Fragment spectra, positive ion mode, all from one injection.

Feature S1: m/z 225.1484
207.138:999[C13H19O2+ (loss of H2O)] 109.101:775[C8H13+ (loss of C5H8O3)] 165.091:664[C10H13O2+ (loss of C3H8O)] 225.148:257[C13H21O3+ precursor] 147.117:215[C11H15+ (loss of C2H6O3)] 161.132:209[C12H17+ (loss of CH2O2 + H2O)] 149.096:185[C10H13O+ (loss of C3H8O2)] 189.127:175[C13H17O+ (loss of 2 H2O)] 121.101:174[C9H13+ (loss of C4H8O3)] 107.086:154[C8H11+ (loss of C5H10O3)] 165.128:148[C11H17O+ (loss of C2H4O2)] 119.086:137[C9H11+ (loss of C4H10O3)] 123.081:137[C8H11O+ (loss of C5H10O2)] 137.096:124[C9H13O+ (loss of C4H8O2)]
Annotation: C13H21O3+; most likely C13H20O3 as [M+H]+. No structure assigned. Retention time: 421 s.

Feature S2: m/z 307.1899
151.075:999[C9H11O2+ (loss of C9H16O2)] 307.190:785[C18H27O4+ precursor] 171.117:584[C13H15+ (loss of C5H12O4)] 289.180:419[C18H25O3+ (loss of H2O)] 243.174:390[C17H23O+ (loss of CH2O2 + H2O)] 207.138:355[C13H19O2+ (loss of C5H8O2)] 289.144:275 189.127:251[C13H17O+ (loss of C5H10O3)] 271.170:237[C18H23O2+ (loss of 2 H2O)] 109.065:226[C7H9O+ (loss of C11H18O3)] 243.138:225[C16H19O2+ (loss of C2H8O2)] 159.117:211[C12H15+ (loss of C6H12O4)] 247.133:209[C15H19O3+ (loss of C3H8O)] 229.122:208
Annotation: Ion formula C18H27O4+; adduct and structure open. Retention time: 421 s.

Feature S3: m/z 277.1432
277.143:999[C16H21O4+ precursor] 231.138:333[C15H19O2+ (loss of CH2O2)] 259.132:282 217.121:215 235.169:159 199.112:134[C14H15O+ (loss of C2H6O3)] 171.116:129 189.127:129[C13H17O+ (loss of C3H4O3)] 189.091:119[C12H13O2+ (loss of C4H8O2)] 241.122:119[C16H17O2+ (loss of 2 H2O)] 119.086:118[C9H11+ (loss of C7H10O4)] 213.127:116[C15H17O+ (loss of CH2O2 + H2O)] 203.107:114[C13H15O2+ (loss of C3H6O2)] 161.096:110[C11H13O+ (loss of C5H8O3)]
Annotation: Ion formula C16H21O4+; adduct and structure open. Retention time: 423 s.

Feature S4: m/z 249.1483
249.148:999[C15H21O3+ precursor] 231.138:566[C15H19O2+ (loss of H2O)] 189.127:338[C13H17O+ (loss of C2H4O2)] 203.143:270[C14H19O+ (loss of CH2O2)] 84.960:241 173.096:221[C12H13O+ (loss of C3H8O2)] 231.102:199 203.106:178[C13H15O2+ (loss of C2H6O)] 145.101:173[C11H13+ (loss of C4H8O3)] 171.117:172[C13H15+ (loss of C2H6O3)] 133.101:163 119.086:162[C9H11+ (loss of C6H10O3)] 189.091:160[C12H13O2+ (loss of C3H8O)] 175.112:149[C12H15O+ (loss of C3H6O2)]
Annotation: Ion formula C15H21O3+; adduct and structure open. Likely class: Prenol lipids. Retention time: 434 s.

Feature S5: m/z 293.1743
293.174:999[C17H25O4+ precursor] 275.165:270[C17H23O3+ (loss of H2O)] 275.133:204 233.116:181 187.112:173[C13H15O+ (loss of C4H10O3)] 247.169:165[C16H23O2+ (loss of CH2O2)] 197.073:160 159.117:159[C12H15+ (loss of C5H10O4)] 215.107:159[C14H15O2+ (loss of C3H10O2)] 215.142:149 191.106:144 261.119:142 173.096:141[C12H13O+ (loss of C5H12O3)] 205.123:140[C13H17O2+ (loss of C4H8O2)]
Annotation: Ion formula C17H25O4+; adduct and structure open. Retention time: 437 s.

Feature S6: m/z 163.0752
105.034:999[C7H5O+ (loss of C3H6O)] 163.075:306[C10H11O2+ precursor] 140.030:42
Annotation: Ion formula C10H11O2+; adduct and structure open. Retention time: 446 s.

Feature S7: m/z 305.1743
305.174:999[C18H25O4+ precursor] 287.164:391[C18H23O3+ (loss of H2O)] 259.169:188[C17H23O2+ (loss of CH2O2)] 287.129:185 269.154:183[C18H21O2+ (loss of 2 H2O)] 241.158:154 245.154:141[C16H21O2+ (loss of C2H4O2)] 227.143:124[C16H19O+ (loss of C2H6O3)] 241.122:120[C16H17O2+ (loss of C2H8O2)] 161.096:117[C11H13O+ (loss of C7H12O3)] 119.086:115[C9H11+ (loss of C9H14O4)] 181.086:112[C10H13O3+ (loss of C8H12O)] 109.065:111[C7H9O+ (loss of C11H16O3)] 171.117:110[C13H15+ (loss of C5H10O4)]
Annotation: Ion formula C18H25O4+; adduct and structure open. Retention time: 447 s.

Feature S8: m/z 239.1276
105.034:999[C7H5O+ (loss of C6H14O3)] 163.075:834[C10H11O2+ (loss of C3H8O2)] 179.107:157[C11H15O2+ (loss of C2H4O2)] 221.153:108 239.126:106[C13H19O4+ precursor] 123.081:102[C8H11O+ (loss of C5H8O3)] 193.122:80[C12H17O2+ (loss of CH2O2)] 221.117:80[C13H17O3+ (loss of H2O)] 161.096:74[C11H13O+ (loss of C2H6O3)] 207.101:73[C12H15O3+ (loss of CH4O)] 119.086:72[C9H11+ (loss of C4H8O4)] 133.101:68 95.050:65[C6H7O+ (loss of C7H12O3)] 107.086:63[C8H11+ (loss of C5H8O4)]
Annotation: C13H19O4+; most likely C13H18O4 as [M+H]+. No structure assigned. Likely class: Benzene and substituted derivatives. Retention time: 449 s.

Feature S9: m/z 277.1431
277.143:999[C16H21O4+ precursor] 259.132:310[C16H19O3+ (loss of H2O)] 217.122:243 231.138:217[C15H19O2+ (loss of CH2O2)] 217.086:176[C13H13O3+ (loss of C3H8O)] 212.946:161 245.117:153[C15H17O3+ (loss of CH4O)] 157.101:147[C12H13+ (loss of C4H8O4)] 199.112:142[C14H15O+ (loss of C2H6O3)] 119.086:140[C9H11+ (loss of C7H10O4)] 235.169:136 189.128:132[C13H17O+ (loss of C3H4O3)] 203.107:126[C13H15O2+ (loss of C3H6O2)] 230.957:125
Annotation: Ion formula C16H21O4+; adduct and structure open. Retention time: 453 s.

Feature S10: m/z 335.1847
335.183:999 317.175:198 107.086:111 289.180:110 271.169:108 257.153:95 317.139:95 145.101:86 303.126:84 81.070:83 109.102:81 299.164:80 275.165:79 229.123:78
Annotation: Not annotated. Retention time: 454 s.

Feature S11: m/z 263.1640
263.164:999[C16H23O3+ precursor] 245.154:345[C16H21O2+ (loss of H2O)] 245.116:257 203.143:198[C14H19O+ (loss of C2H4O2)] 217.122:194[C14H17O2+ (loss of C2H6O)] 203.107:188[C13H15O2+ (loss of C3H8O)] 161.096:180[C11H13O+ (loss of C5H10O2)] 189.091:177[C12H13O2+ (loss of C4H10O)] 119.086:177[C9H11+ (loss of C7H12O3)] 157.101:163[C12H13+ (loss of C4H10O3)] 175.111:162[C12H15O+ (loss of C4H8O2)] 133.101:160 171.116:151[C13H15+ (loss of C3H8O3)] 217.158:146
Annotation: Ion formula C16H23O3+; adduct and structure open. Retention time: 457 s.

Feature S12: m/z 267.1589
207.138:999[C13H19O2+ (loss of C2H4O2)] 267.158:829[C15H23O4+ precursor] 249.149:827[C15H21O3+ (loss of H2O)] 165.091:795[C10H13O2+ (loss of C5H10O2)] 235.133:764[C14H19O3+ (loss of CH4O)] 189.127:557[C13H17O+ (loss of C2H6O3)] 217.122:548[C14H17O2+ (loss of CH6O2)] 221.153:388[C14H21O2+ (loss of CH2O2)] 231.138:363[C15H19O2+ (loss of 2 H2O)] 133.101:323 161.133:320[C12H17+ (loss of C3H6O4)] 123.081:315[C8H11O+ (loss of C7H12O3)] 147.117:298[C11H15+ (loss of C4H8O4)] 109.065:285[C7H9O+ (loss of C8H14O3)]
Annotation: Ion formula C15H23O4+; adduct and structure open. Retention time: 460 s.

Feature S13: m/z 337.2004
337.200:999[C19H29O5+ precursor] 235.133:567[C14H19O3+ (loss of C5H10O2)] 151.075:242[C9H11O2+ (loss of C10H18O3)] 97.029:175[C5H5O2+] 207.137:161 319.190:135[C19H27O4+ (loss of H2O)] 301.180:132[C19H25O3+ (loss of 2 H2O)] 189.127:123[C13H17O+ (loss of C6H12O4)] 217.123:118[C14H17O2+ (loss of C5H12O3)] 319.153:117 123.080:108[C8H11O+] 107.086:108[C8H11+] 305.174:107[C18H25O4+ (loss of CH4O)] 305.138:96
Annotation: Ion formula C19H29O5+; adduct and structure open. Retention time: 462 s.

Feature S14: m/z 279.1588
279.158:999[C16H23O4+ precursor] 261.149:719[C16H21O3+ (loss of H2O)] 233.154:664[C15H21O2+ (loss of CH2O2)] 219.057:394 80.948:345 219.138:341[C14H19O2+ (loss of C2H4O2)] 159.117:249[C12H15+ (loss of C4H8O4)] 173.133:246[C13H17+ (loss of C3H6O4)] 201.127:243[C14H17O+ (loss of C2H6O3)] 119.086:241[C9H11+ (loss of C7H12O4)] 145.101:240[C11H13+ (loss of C5H10O4)] 243.138:214[C16H19O2+ (loss of 2 H2O)] 247.133:209[C15H19O3+ (loss of CH4O)] 219.102:202[C13H15O3+ (loss of C3H8O)]
Annotation: C16H23O4+; most likely C16H22O4 as [M+H]+. No structure assigned. Retention time: 463 s.

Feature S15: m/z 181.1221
181.122:999[C11H17O2+ precursor] 135.117:216[C10H15+ (loss of CH2O2)] 163.112:177[C11H15O+ (loss of H2O)] 121.101:173[C9H13+ (loss of C2H4O2)] 107.086:123[C8H11+ (loss of C3H6O2)] 93.070:96[C7H9+ (loss of C4H8O2)] 123.081:74[C8H11O+ (loss of C3H6O)] 135.081:71[C9H11O+ (loss of C2H6O)] 149.096:69[C10H13O+ (loss of CH4O)] 95.086:67[C7H11+ (loss of C4H6O2)] 111.969:61 139.076:60[C8H11O2+ (loss of C3H6)] 121.065:58[C8H9O+ (loss of C3H8O)] 125.060:53[C7H9O2+ (loss of C4H8)]
Annotation: Ion formula C11H17O2+; adduct and structure open. Likely class: Benzofurans. Retention time: 468 s.

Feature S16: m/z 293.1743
293.174:999[C17H25O4+ precursor] 275.164:355[C17H23O3+ (loss of H2O)] 233.117:299 247.169:240[C16H23O2+ (loss of CH2O2)] 215.107:237[C14H15O2+ (loss of C3H10O2)] 109.101:235[C8H13+ (loss of C9H12O4)] 187.112:227[C13H15O+ (loss of C4H10O3)] 119.086:226[C9H11+ (loss of C8H14O4)] 159.117:224[C12H15+ (loss of C5H10O4)] 173.133:220[C13H17+ (loss of C4H8O4)] 201.128:220[C14H17O+ (loss of C3H8O3)] 145.101:219[C11H13+ (loss of C6H12O4)] 229.158:217[C16H21O+ (loss of CH2O2 + H2O)] 275.129:214
Annotation: Ion formula C17H25O4+; adduct and structure open. Retention time: 469 s.

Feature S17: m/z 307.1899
307.190:999[C18H27O4+ precursor] 189.127:339[C13H17O+ (loss of C5H10O3)] 289.180:324[C18H25O3+ (loss of H2O)] 289.144:303 231.138:294[C15H19O2+ (loss of C3H8O2)] 229.122:282[C15H17O2+ (loss of C3H10O2)] 247.132:280 201.127:229 119.086:228[C9H11+ (loss of C9H16O4)] 107.086:220[C8H11+] 271.170:210[C18H23O2+ (loss of 2 H2O)] 155.070:198[C8H11O3+ (loss of C10H16O)] 145.101:197[C11H13+ (loss of C7H14O4)] 111.081:195[C7H11O+ (loss of C11H16O3)]
Annotation: Ion formula C18H27O4+; adduct and structure open. Retention time: 475 s.

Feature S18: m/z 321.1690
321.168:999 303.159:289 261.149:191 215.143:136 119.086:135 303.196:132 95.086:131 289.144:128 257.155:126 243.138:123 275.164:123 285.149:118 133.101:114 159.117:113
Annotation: Unassigned. Retention time: 478 s.

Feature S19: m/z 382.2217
347.185:999[C20H27O5+ (loss of H2O + NH3)] 301.180:443[C19H25O3+ (loss of CH7NO3)] 365.198:436[C20H29O6+ (loss of NH3)] 329.176:325[C20H25O4+ (loss of 2 H2O + NH3)] 319.191:304[C19H27O4+ (loss of CH5NO2)] 287.165:294[C18H23O3+ (loss of C2H9NO3)] 193.050:252[C10H9O4+ (loss of C10H23NO2)] 305.175:247[C18H25O4+ (loss of C2H7NO2)] 365.159:231 341.173:230 333.170:224[C19H25O5+ (loss of CH7NO)] 341.135:219 273.186:201[C18H25O2+ (loss of C2H7NO4)] 283.169:187[C19H23O2+ (loss of CH9NO4)]
Annotation: C20H32NO6+; most likely C20H28O6 as [M+NH4]+. No structure assigned. Retention time: 479 s.

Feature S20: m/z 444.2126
234.112:999[C13H16NO3+] 427.186:256[C23H27N2O6+ (loss of NH3)] 173.096:212[C12H13O+] 161.096:63[C11H13O+] 135.080:60[C9H11O+]
Annotation: Ion formula C23H30N3O6+; adduct and structure open. Likely class: Benzene and substituted derivatives. Retention time: 480 s.

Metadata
Source given for the study: environmental samples
Mass spectrometer: Q Exactive
Preparation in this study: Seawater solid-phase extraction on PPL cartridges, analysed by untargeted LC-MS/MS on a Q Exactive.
Extract: PPL solid-phase extraction
Material: coastal sea water DOM
Data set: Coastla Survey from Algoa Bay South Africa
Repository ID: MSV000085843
